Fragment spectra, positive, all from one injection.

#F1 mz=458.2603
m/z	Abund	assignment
57.034	6	C3H5O+
61.029	8	C2H5O2+
63.045	38	C2H7O2+
69.034	10	C4H5O+
73.029	56	C3H5O2+
85.029	57	C4H5O2+
85.102	23	C6H13+
87.045	4
97.029	53	C5H5O2+
109.029	6	C6H5O2+
115.039	43	C5H7O3+
127.039	35	C6H7O3+
133.050	60	C5H9O4+
145.050	54	C6H9O4+
147.138	100	C8H19O2+
163.060	14	C6H11O5+
193.051	5
223.060	6	C11H11O5+
241.071	10	C11H13O6+
259.081	12
295.103	3
Which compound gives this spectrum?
Ion C19H40NO11+, likely [M+NH4]+ of C19H36O11; structure open. Estimated probability 0.96. tR 4.9 min.
Possible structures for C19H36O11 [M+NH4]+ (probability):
  CCCCCCOCCOC1OC(COC2OCC(O)C(O)C2O)C(O)C(O)C1O (in silico) (10%)
  other (90%)

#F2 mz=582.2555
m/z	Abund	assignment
167.070	14	C9H11O3+
219.101	20	C13H15O3+
221.117	6	C13H17O3+
249.112	100	C14H17O4+
What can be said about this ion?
Ion C28H40NO12+, likely [M+NH4]+ of C28H36O12; structure open. Likely class: Lignan glycosides. Estimated probability 0.99. tR 4.9 min.

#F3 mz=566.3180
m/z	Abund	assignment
71.050	14	C4H7O+
81.070	9	C6H9+
95.086	10	C7H11+
97.029	7	C5H5O2+
105.070	7	C8H9+
107.086	8	C8H11+
109.101	7	C8H13+
115.039	7	C5H7O3+
121.101	8	C9H13+
125.096	26	C8H13O+
127.112	6	C8H15O+
133.101	40	C10H13+
143.107	61	C8H15O2+
145.101	8	C11H13+
147.117	14	C11H15+
149.133	21	C11H17+
159.116	9	C12H15+
161.132	7	C12H17+
167.143	100	C11H19O+
201.164	15	C15H21+
219.174	69	C15H23O+
237.185	14	C15H25O2+
Identity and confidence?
Ion C26H48NO12+, likely [M+NH4]+ of C26H44O12; structure open. Estimated probability 0.99. tR 4.9 min.

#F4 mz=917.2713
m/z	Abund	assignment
114.128	4
147.044	14	C9H7O2+
163.039	13	C9H7O3+
165.055	5	C9H9O3+
175.039	6	C10H7O3+
189.055	25	C11H9O3+
207.065	100	C11H11O4+
351.107	6	C17H19O8+
369.117	7	C17H21O9+
Identity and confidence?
Ion formula C43H49O22+; adduct and structure open. Likely class: Cinnamic acids and derivatives. Estimated probability 0.95. tR 4.9 min.

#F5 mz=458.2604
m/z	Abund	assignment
57.034	8	C3H5O+
61.029	8	C2H5O2+
63.045	32	C2H7O2+
69.034	9	C4H5O+
73.029	54	C3H5O2+
85.029	56	C4H5O2+
85.102	26	C6H13+
97.029	46	C5H5O2+
115.039	40	C5H7O3+
127.039	33	C6H7O3+
133.049	49	C5H9O4+
136.076	7
145.049	50	C6H9O4+
147.138	100	C8H19O2+
154.087	14	C8H12NO2+
163.039	13	C9H7O3+
163.060	15	C6H11O5+
170.081	15	C8H12NO3+
241.071	12	C11H13O6+
245.219	5
339.757	5
365.357	4
What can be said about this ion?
Ion C19H40NO11+, likely [M+NH4]+ of C19H36O11; structure open. Estimated probability 0.94. tR 4.9 min.
Possible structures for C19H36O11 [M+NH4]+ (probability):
  CCCCCCOCCOC1OC(COC2OCC(O)C(O)C2O)C(O)C(O)C1O (in silico) (10%)
  other (90%)

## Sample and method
Organism: Gardenia jasminoides
Acquired on: Orbitrap Fusion
Setting: botanical garden, adult live plants
Material: leaf
Data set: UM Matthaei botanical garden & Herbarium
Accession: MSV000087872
